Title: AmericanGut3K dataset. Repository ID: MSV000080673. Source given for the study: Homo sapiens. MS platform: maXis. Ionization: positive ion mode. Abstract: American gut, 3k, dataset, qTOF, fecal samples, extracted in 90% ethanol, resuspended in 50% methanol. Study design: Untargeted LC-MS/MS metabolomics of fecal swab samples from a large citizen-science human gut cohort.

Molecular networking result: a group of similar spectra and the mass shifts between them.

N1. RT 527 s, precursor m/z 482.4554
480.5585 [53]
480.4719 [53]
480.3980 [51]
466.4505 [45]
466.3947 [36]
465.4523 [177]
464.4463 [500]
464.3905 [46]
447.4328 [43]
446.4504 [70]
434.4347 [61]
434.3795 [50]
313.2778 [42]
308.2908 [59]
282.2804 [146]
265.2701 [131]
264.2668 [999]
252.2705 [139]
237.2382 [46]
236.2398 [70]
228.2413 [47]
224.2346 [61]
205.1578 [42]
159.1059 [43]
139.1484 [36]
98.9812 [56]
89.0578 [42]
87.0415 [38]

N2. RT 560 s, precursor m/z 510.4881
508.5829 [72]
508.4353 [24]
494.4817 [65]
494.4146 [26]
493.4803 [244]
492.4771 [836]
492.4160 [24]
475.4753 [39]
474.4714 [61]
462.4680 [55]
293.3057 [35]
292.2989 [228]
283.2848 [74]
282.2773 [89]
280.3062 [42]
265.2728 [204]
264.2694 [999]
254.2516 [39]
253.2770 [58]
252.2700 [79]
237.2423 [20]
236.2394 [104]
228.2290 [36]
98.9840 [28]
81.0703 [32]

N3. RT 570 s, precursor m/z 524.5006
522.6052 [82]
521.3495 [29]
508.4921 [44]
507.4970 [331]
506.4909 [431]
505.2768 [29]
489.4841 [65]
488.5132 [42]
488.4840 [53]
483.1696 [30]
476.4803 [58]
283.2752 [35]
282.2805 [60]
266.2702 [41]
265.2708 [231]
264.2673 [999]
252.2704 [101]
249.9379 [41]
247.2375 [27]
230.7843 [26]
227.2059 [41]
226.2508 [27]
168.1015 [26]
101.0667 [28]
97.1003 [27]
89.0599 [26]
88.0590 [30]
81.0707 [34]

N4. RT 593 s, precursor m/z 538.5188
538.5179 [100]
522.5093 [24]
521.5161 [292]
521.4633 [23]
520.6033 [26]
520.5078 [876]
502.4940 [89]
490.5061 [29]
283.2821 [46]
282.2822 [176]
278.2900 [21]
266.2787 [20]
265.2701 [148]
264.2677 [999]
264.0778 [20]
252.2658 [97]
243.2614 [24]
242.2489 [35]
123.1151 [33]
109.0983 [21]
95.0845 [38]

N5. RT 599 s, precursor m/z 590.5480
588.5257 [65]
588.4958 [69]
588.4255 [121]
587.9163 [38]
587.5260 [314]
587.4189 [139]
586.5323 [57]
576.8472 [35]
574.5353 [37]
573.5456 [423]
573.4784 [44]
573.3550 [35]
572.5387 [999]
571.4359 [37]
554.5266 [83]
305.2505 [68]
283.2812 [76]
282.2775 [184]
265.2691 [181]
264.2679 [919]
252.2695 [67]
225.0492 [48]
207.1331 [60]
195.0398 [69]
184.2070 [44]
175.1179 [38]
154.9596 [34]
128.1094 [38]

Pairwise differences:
N4 - N2: 28.0307 (+C2H4)
N4 - N3: 14.0182 (+CH2)
N5 - N4: 52.0292 (+C4H4)
N2 - N1: 28.0327 (+C2H4)

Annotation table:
N4: Lipid Cer 18:1;O2/16:0 (C34H67NO3, [M+H]+), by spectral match.
N2: Head-group and chain ions give ceramide: Cer 18:1;O2/14:0, C32H63NO3, [M+H]+. Double-bond positions are not determined.
N3: Lipid: Cer 18:1;O2/15:0 (C33H65NO3, [M+H]+).
N5: Cer 18:1;O2/20:2, C38H71NO3, [M+H]+; ceramide by its class-specific fragments.
N1: [M+H]+ of Cer 18:1;O2/12:0, C30H59NO3 (rule-based lipid annotation).
